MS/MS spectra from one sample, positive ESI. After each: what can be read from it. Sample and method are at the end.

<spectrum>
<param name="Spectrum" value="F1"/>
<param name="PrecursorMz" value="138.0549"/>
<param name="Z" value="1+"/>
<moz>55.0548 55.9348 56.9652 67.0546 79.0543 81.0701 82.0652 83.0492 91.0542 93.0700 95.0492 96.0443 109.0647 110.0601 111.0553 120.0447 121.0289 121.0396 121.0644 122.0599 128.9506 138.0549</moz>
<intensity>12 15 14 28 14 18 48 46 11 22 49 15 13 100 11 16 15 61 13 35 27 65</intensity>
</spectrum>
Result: Ion formula C7H8NO2+; adduct and structure open. Estimated probability 0.98. Retention 0.1 min.
Assigned peaks: 138.0549 = C7H8NO2+ precursor | 121.0289 = C7H5O2+ | 120.0447 = C7H6NO+ | 110.0601 = C6H8NO+ | 96.0443 = C5H6NO+ | 95.0492 = C6H7O+ | 83.0492 = C5H7O+ | 82.0652 = C5H8N+ | 79.0543 = C6H7+ | 67.0546 = C5H7+ | 55.0548 = C4H7+

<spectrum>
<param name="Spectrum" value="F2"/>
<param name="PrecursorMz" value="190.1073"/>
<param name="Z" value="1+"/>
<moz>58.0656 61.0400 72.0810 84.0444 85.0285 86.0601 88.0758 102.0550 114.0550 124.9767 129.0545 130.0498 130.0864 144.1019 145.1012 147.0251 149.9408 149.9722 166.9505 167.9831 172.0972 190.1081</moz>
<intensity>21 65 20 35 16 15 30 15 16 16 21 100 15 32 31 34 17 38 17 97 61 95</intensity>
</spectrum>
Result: Ion formula C8H16NO4+; adduct and structure open. Estimated probability 0.93. Retention 0.2 min.
Assigned peaks: 190.1081 = C8H16NO4+ precursor | 172.0972 = C8H14NO3+ | 144.1019 = C7H14NO2+ | 130.0864 = C6H12NO2+ | 130.0498 = C5H8NO3+ | 129.0545 = C6H9O3+ | 114.0550 = C5H8NO2+ | 102.0550 = C4H8NO2+ | 88.0758 = C4H10NO+ | 86.0601 = C4H8NO+ | 85.0285 = C4H5O2+ | 84.0444 = C4H6NO+ | 72.0810 = C4H10N+ | 58.0656 = C3H8N+

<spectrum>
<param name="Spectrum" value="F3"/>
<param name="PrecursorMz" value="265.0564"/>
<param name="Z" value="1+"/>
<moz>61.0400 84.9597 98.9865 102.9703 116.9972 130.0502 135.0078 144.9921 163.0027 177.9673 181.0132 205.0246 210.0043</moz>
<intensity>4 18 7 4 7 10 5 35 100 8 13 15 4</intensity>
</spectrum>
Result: No confident match or formula. Retention 0.2 min.

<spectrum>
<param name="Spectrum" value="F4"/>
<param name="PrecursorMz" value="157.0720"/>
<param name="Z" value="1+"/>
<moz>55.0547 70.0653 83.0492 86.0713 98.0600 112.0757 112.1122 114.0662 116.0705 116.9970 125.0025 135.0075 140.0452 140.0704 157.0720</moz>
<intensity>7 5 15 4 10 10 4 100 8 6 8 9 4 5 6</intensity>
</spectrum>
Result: Likely formula C5H8N4O2 ([M+H]+, ion C5H9N4O2+). Estimated probability 0.97. Retention 0.2 min.
Assigned peaks: 157.0720 = C5H9N4O2+ precursor | 140.0452 = C5H6N3O2+ | 114.0662 = C4H8N3O+ | 86.0713 = C3H8N3+ | 70.0653 = C4H8N+

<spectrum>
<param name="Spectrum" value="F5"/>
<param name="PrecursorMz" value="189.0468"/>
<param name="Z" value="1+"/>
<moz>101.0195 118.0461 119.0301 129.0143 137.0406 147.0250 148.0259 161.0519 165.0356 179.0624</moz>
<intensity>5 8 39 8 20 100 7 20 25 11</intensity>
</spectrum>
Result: No confident match or formula. Retention 0.2 min.

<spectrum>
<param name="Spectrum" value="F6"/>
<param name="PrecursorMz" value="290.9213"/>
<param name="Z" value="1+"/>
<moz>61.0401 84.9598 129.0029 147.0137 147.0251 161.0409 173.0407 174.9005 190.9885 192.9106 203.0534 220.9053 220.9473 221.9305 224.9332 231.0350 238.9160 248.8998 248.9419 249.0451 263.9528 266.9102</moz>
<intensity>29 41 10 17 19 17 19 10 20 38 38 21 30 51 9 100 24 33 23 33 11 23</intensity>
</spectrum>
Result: Unknown. Retention 0.2 min.

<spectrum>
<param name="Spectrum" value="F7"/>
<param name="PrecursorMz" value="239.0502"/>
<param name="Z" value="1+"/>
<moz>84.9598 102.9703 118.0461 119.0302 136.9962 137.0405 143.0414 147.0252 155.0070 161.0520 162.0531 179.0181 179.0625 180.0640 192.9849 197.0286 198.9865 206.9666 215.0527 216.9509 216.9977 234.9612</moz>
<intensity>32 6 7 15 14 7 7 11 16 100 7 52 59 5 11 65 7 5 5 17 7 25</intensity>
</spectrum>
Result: No confident match or formula. Retention 0.2 min.

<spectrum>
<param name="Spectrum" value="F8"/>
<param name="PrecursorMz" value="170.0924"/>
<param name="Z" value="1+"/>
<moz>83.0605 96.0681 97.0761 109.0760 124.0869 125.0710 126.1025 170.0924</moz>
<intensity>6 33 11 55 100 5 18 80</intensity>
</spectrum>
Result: Neutral formula C7H11N3O2 ([M+H]+); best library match 3-methylhistidine, SMILES O=C(O)C(N)Cc1cncn1C. Ambiguous: 1-Methyl-L-histidine (Cn1cnc(CC(N)C(=O)O)c1) fits too. (Carboxylic acids and derivatives). Retention 0.2 min.
Assigned peaks: 170.0924 = C7H12N3O2+ precursor | 126.1025 = C6H12N3+ | 125.0710 = C6H9N2O+ | 124.0869 = C6H10N3+ | 109.0760 = C6H9N2+ | 97.0761 = C5H9N2+ | 83.0605 = C4H7N2+

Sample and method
Source: Homo sapiens
MS platform: Q Exactive
Study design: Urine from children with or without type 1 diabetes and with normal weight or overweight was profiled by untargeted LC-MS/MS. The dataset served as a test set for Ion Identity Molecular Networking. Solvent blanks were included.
Clinical group: no diabetes, overweight
Material: urine
Method: C18 RP-UHPLC, positive mode, Q Exactive
Study: IIN - Seed Urine Data
